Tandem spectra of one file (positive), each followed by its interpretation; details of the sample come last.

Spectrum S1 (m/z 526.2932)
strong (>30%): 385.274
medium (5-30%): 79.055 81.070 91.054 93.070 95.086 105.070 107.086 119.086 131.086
LPE 22:6, C27H44NO7P, [M+H]+; lysophosphatidylethanolamine by its class-specific fragments. RT 9.9 min.
Peaks: 79.055 C6H7+ | 81.070 C6H9+ | 91.054 C7H7+ | 93.070 C7H9+ | 95.086 C7H11+ | 105.070 C8H9+ | 107.086 C8H11+ | 119.086 C9H11+ | 131.086 C10H11+ | 385.274 C25H37O3+

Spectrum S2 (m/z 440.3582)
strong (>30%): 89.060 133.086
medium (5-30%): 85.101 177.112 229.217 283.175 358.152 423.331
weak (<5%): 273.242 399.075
Likely formula C22H46O7 ([M+NH4]+, ion C22H50NO7+). Likely class: Organooxygen compounds. Estimated probability 0.99. RT 10.4 min.
Candidates for C22H46O7 [M+NH4]+, with the chance of each: CCCCCCCCCCOCCOCCOCCOCCOCCOCCO, p=45% | CC(C)CCCCCCCOCCOCCOCCOCCOCCOCCO, p=6% | something else, p=49%
Peaks: 85.101 C6H13+ | 89.060 C4H9O2+ | 133.086 C6H13O3+ | 177.112 C8H17O4+ | 229.217 C14H29O2+ | 283.175 C12H27O7+ | 423.331 C22H47O7+

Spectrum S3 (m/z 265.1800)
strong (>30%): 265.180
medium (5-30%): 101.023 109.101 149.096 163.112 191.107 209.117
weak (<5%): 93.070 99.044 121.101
Ion formula C16H25O3+; adduct and structure open. Estimated probability 1.00. RT 10.3 min.
Peaks: 93.070 C7H9+ | 99.044 C5H7O2+ | 101.023 C4H5O3+ | 109.101 C8H13+ | 121.101 C9H13+ | 149.096 C10H13O+ | 163.112 C11H15O+ | 191.107 C12H15O2+ | 209.117 C12H17O3+ | 265.180 C16H25O3+ precursor

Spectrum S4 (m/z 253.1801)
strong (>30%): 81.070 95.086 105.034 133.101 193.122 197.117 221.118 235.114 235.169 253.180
Ion formula C15H25O3+; adduct and structure open. Estimated probability 1.00. RT 9.9 min.
Peaks: 81.070 C6H9+ | 95.086 C7H11+ | 105.034 C7H5O+ | 133.101 C10H13+ | 193.122 C12H17O2+ | 197.117 C11H17O3+ | 235.169 C15H23O2+ | 253.180 C15H25O3+ precursor

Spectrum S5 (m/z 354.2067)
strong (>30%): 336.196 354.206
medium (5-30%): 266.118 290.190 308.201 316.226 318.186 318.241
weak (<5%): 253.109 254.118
Ion formula C22H28NO3+; adduct and structure open. Estimated probability 1.00. RT 10.2 min.
Peaks: 254.118 C16H16NO2+ | 266.118 C17H16NO2+ | 290.190 C21H24N+ | 308.201 C21H26NO+ | 318.186 C22H24NO+ | 336.196 C22H26NO2+ | 354.206 C22H28NO3+ precursor

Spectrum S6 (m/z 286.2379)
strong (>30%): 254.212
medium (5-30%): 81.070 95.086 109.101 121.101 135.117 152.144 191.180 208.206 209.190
Ion formula C16H32NO3+; adduct and structure open. Estimated probability 1.00. RT 10.0 min.
Peaks: 81.070 C6H9+ | 95.086 C7H11+ | 109.101 C8H13+ | 121.101 C9H13+ | 135.117 C10H15+ | 152.144 C10H18N+ | 191.180 C14H23+ | 208.206 C14H26N+ | 209.190 C14H25O+ | 254.212 C15H28NO2+

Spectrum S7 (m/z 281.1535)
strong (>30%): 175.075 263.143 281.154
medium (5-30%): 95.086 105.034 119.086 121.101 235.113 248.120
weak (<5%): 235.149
Ion formula C19H21O2+; adduct and structure open. Estimated probability 1.00. RT 10.3 min.
Peaks: 95.086 C7H11+ | 105.034 C7H5O+ | 119.086 C9H11+ | 121.101 C9H13+ | 175.075 C11H11O2+ | 235.113 C17H15O+ | 235.149 C18H19+ | 263.143 C19H19O+ | 281.154 C19H21O2+ precursor

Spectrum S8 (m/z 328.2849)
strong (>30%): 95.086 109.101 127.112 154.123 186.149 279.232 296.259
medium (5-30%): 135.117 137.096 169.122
Ion formula C19H38NO3+; adduct and structure open. Estimated probability 0.99. RT 10.2 min.
Peaks: 95.086 C7H11+ | 109.101 C8H13+ | 127.112 C8H15O+ | 135.117 C10H15+ | 137.096 C9H13O+ | 154.123 C9H16NO+ | 169.122 C10H17O2+ | 186.149 C10H20NO2+ | 279.232 C18H31O2+ | 296.259 C18H34NO2+

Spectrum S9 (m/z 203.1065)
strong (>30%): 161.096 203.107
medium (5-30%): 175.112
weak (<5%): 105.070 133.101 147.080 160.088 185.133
Ion formula C13H15O2+; adduct and structure open. Estimated probability 1.00. RT 10.4 min.
Peaks: 105.070 C8H9+ | 133.101 C10H13+ | 161.096 C11H13O+ | 175.112 C12H15O+ | 203.107 C13H15O2+ precursor

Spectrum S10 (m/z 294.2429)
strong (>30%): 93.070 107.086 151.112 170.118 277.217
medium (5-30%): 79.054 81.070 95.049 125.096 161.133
Ion formula C18H32NO2+; adduct and structure open. Estimated probability 0.93. RT 10.1 min.
Peaks: 79.054 C6H7+ | 81.070 C6H9+ | 93.070 C7H9+ | 95.049 C6H7O+ | 107.086 C8H11+ | 125.096 C8H13O+ | 151.112 C10H15O+ | 161.133 C12H17+ | 170.118 C9H16NO2+ | 277.217 C18H29O2+

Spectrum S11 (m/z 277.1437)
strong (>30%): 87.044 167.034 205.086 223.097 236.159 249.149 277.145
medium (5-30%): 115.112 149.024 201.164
Ion formula C16H21O4+; adduct and structure open. Estimated probability 0.93. RT 9.9 min.
Peaks: 87.044 C4H7O2+ | 115.112 C7H15O+ | 149.024 C8H5O3+ | 167.034 C8H7O4+ | 205.086 C12H13O3+ | 223.097 C12H15O4+ | 249.149 C15H21O3+ | 277.145 C16H21O4+ precursor

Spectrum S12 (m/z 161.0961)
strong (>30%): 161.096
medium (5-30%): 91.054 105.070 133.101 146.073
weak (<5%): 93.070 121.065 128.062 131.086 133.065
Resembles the [M+H]+ spectrum of 4-Phenyl-3-buten-2-one (CC(=O)C=Cc1ccccc1, m/z 147.0804); the precursor differs by +CH2. 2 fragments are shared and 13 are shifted. So [M+H]+ of C11H12O. Probably one more CH2 (methylated form or homolog); the site is not known. Treat the relationship as a lead only. May be an in-source fragment of S9. RT 10.4 min.
Peaks: 91.054 C7H7+ | 93.070 C7H9+ | 105.070 C8H9+ | 121.065 C8H9O+ | 131.086 C10H11+ | 133.101 C10H13+ | 146.073 C10H10O+• | 161.096 C11H13O+ precursor

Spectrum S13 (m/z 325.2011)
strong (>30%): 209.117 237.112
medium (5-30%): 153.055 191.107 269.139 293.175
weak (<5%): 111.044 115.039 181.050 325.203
Best ion formula, uncertain: C18H29O5+. Estimated probability 0.84. RT 10.1 min.
Peaks: 111.044 C6H7O2+ | 153.055 C8H9O3+ | 181.050 C9H9O4+ | 191.107 C12H15O2+ | 209.117 C12H17O3+ | 237.112 C13H17O4+ | 269.139 C14H21O5+ | 293.175 C17H25O4+ | 325.203 C18H29O5+ precursor

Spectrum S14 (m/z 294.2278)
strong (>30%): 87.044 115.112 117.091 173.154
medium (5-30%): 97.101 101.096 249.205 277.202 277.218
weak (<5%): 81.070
Likely formula C14H28O5 ([M+NH4]+, ion C14H32NO5+). Estimated probability 0.97. RT 9.8 min.
Peaks: 81.070 C6H9+ | 87.044 C4H7O2+ | 97.101 C7H13+ | 101.096 C6H13O+ | 115.112 C7H15O+ | 117.091 C6H13O2+ | 173.154 C10H21O2+ | 249.205 C13H29O4+ | 277.202 C14H29O5+

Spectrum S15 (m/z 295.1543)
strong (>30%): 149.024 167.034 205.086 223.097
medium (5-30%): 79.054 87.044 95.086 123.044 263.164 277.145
Likely formula C16H22O5 ([M+H]+, ion C16H23O5+). Likely class: Benzene and substituted derivatives. Estimated probability 0.99. RT 9.9 min.
Peaks: 79.054 C6H7+ | 87.044 C4H7O2+ | 95.086 C7H11+ | 123.044 C7H7O2+ | 149.024 C8H5O3+ | 167.034 C8H7O4+ | 205.086 C12H13O3+ | 223.097 C12H15O4+

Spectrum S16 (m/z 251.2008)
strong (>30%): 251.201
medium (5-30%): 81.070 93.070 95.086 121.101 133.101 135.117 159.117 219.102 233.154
Ion formula C16H27O2+; adduct and structure open. Estimated probability 1.00. RT 10.0 min.
Peaks: 81.070 C6H9+ | 93.070 C7H9+ | 95.086 C7H11+ | 121.101 C9H13+ | 133.101 C10H13+ | 135.117 C10H15+ | 251.201 C16H27O2+ precursor

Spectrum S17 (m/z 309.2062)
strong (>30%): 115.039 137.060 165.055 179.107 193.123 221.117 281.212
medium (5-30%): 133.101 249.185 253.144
Ion formula C18H29O4+; adduct and structure open. Estimated probability 1.00. RT 9.9 min.
Peaks: 115.039 C5H7O3+ | 133.101 C10H13+ | 137.060 C8H9O2+ | 165.055 C9H9O3+ | 179.107 C11H15O2+ | 193.123 C12H17O2+ | 221.117 C13H17O3+ | 249.185 C16H25O2+ | 253.144 C14H21O4+ | 281.212 C17H29O3+

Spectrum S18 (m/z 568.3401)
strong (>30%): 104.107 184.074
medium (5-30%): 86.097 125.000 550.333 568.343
Level 3: LPC 22:6 | C30H50NO7P | [M+H]+. Double-bond position and branching are not determined. RT 10.1 min.
Peaks: 86.097 C5H12N+ | 104.107 C5H14NO+ | 125.000 C2H6O4P+ | 184.074 C5H15NO4P+ | 568.343 C30H51NO7P+ precursor

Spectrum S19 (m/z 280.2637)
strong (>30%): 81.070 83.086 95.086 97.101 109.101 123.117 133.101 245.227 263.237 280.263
Ion formula C18H34NO+; adduct and structure open. Likely class: Fatty Acyls. Estimated probability 0.99. RT 10.0 min.
Peaks: 81.070 C6H9+ | 83.086 C6H11+ | 95.086 C7H11+ | 97.101 C7H13+ | 109.101 C8H13+ | 123.117 C9H15+ | 133.101 C10H13+ | 245.227 C18H29+ | 263.237 C18H31O+ | 280.263 C18H34NO+ precursor

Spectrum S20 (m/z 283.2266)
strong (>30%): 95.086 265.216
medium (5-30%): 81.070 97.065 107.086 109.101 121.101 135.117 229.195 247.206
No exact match. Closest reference: FA 18:2;O ([M+H]+ 297.2424), shifted by -14.0157 (-CH2). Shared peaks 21, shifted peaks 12. So [M+H]+ of C17H30O3. Suggests one CH2 fewer (demethylated form or lower homolog). The formula is firmer than the structure. RT 10.4 min.
Peaks: 81.070 C6H9+ | 95.086 C7H11+ | 97.065 C6H9O+ | 107.086 C8H11+ | 109.101 C8H13+ | 121.101 C9H13+ | 135.117 C10H15+ | 229.195 C17H25+ | 247.206 C17H27O+ | 265.216 C17H29O2+

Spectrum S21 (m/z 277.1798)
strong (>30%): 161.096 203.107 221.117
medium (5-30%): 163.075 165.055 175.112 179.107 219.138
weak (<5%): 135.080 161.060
Ion formula C17H25O3+; adduct and structure open. Estimated probability 1.00. RT 10.4 min.
Peaks: 161.096 C11H13O+ | 163.075 C10H11O2+ | 165.055 C9H9O3+ | 175.112 C12H15O+ | 179.107 C11H15O2+ | 203.107 C13H15O2+ | 219.138 C14H19O2+ | 221.117 C13H17O3+

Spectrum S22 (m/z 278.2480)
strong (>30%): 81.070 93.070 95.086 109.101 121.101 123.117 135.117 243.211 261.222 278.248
Ion formula C18H32NO+; adduct and structure open. Estimated probability 0.96. RT 10.3 min.
Peaks: 81.070 C6H9+ | 93.070 C7H9+ | 95.086 C7H11+ | 109.101 C8H13+ | 121.101 C9H13+ | 123.117 C9H15+ | 135.117 C10H15+ | 243.211 C18H27+ | 261.222 C18H29O+ | 278.248 C18H32NO+ precursor

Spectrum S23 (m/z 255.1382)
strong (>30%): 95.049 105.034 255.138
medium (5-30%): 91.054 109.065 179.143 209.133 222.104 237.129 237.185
Ion formula C17H19O2+; adduct and structure open. Estimated probability 1.00. RT 9.9 min.
Peaks: 91.054 C7H7+ | 95.049 C6H7O+ | 105.034 C7H5O+ | 109.065 C7H9O+ | 209.133 C16H17+ | 222.104 C16H14O+• | 255.138 C17H19O2+ precursor

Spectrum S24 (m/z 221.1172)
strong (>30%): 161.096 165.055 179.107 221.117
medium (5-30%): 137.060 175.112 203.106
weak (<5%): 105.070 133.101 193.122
Ion formula C13H17O3+; adduct and structure open. Estimated probability 1.00. RT 10.4 min.
Peaks: 137.060 C8H9O2+ | 161.096 C11H13O+ | 165.055 C9H9O3+ | 175.112 C12H15O+ | 179.107 C11H15O2+ | 203.106 C13H15O2+ | 221.117 C13H17O3+ precursor

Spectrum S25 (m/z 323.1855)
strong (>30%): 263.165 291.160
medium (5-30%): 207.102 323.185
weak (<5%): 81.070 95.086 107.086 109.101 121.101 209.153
Ion formula C18H27O5+; adduct and structure open. Estimated probability 1.00. RT 10.2 min.
Peaks: 207.102 C12H15O3+ | 263.165 C16H23O3+ | 291.160 C17H23O4+ | 323.185 C18H27O5+ precursor

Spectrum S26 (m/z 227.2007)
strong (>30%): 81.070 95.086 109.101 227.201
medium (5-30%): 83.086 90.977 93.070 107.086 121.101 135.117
Ion formula C14H27O2+; adduct and structure open. Estimated probability 1.00. RT 10.1 min.
Peaks: 81.070 C6H9+ | 83.086 C6H11+ | 93.070 C7H9+ | 95.086 C7H11+ | 107.086 C8H11+ | 109.101 C8H13+ | 121.101 C9H13+ | 227.201 C14H27O2+ precursor

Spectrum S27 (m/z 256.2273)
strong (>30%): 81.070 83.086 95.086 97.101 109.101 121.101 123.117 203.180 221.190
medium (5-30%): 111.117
Ion formula C15H30NO2+; adduct and structure open. Estimated probability 0.99. RT 10.2 min.
Peaks: 81.070 C6H9+ | 83.086 C6H11+ | 95.086 C7H11+ | 97.101 C7H13+ | 109.101 C8H13+ | 111.117 C8H15+ | 121.101 C9H13+ | 123.117 C9H15+ | 203.180 C15H23+ | 221.190 C15H25O+

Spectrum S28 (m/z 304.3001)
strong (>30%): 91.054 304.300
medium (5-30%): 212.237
Ion formula C21H38N+; adduct and structure open. Likely class: Benzene and substituted derivatives. Estimated probability 1.00. RT 10.2 min.
Peaks: 91.054 C7H7+ | 212.237 C14H30N+ | 304.300 C21H38N+ precursor

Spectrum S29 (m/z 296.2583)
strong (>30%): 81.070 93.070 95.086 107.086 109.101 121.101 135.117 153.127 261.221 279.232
Ion formula C18H34NO2+; adduct and structure open. Estimated probability 1.00. RT 10.3 min.
Peaks: 81.070 C6H9+ | 93.070 C7H9+ | 95.086 C7H11+ | 107.086 C8H11+ | 109.101 C8H13+ | 121.101 C9H13+ | 135.117 C10H15+ | 153.127 C10H17O+ | 261.221 C18H29O+ | 279.232 C18H31O2+

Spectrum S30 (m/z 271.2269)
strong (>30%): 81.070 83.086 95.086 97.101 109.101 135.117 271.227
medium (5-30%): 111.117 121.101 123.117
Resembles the [M+H]+ spectrum of 8-hydroxy-8-(3-octyloxiran-2-yl)octanoic acid (CCCCCCCCC1OC1C(O)CCCCCCC(=O)O, m/z 315.2530); the precursor differs by -C2H4O. (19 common, 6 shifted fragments) That gives C16H30O3 ([M+H]+). Treat the relationship as a lead only. RT 10.3 min.
Peaks: 81.070 C6H9+ | 83.086 C6H11+ | 95.086 C7H11+ | 97.101 C7H13+ | 109.101 C8H13+ | 111.117 C8H15+ | 121.101 C9H13+ | 123.117 C9H15+ | 135.117 C10H15+ | 271.227 C16H31O3+ precursor

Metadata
Source given for the study: environmental samples
Instrument: Q Exactive
Extract: solid phase extraction (PPL), methanol
Material: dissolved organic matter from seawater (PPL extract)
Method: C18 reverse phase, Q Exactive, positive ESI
Data set: Lab ETNP 2017 and 2018
Repository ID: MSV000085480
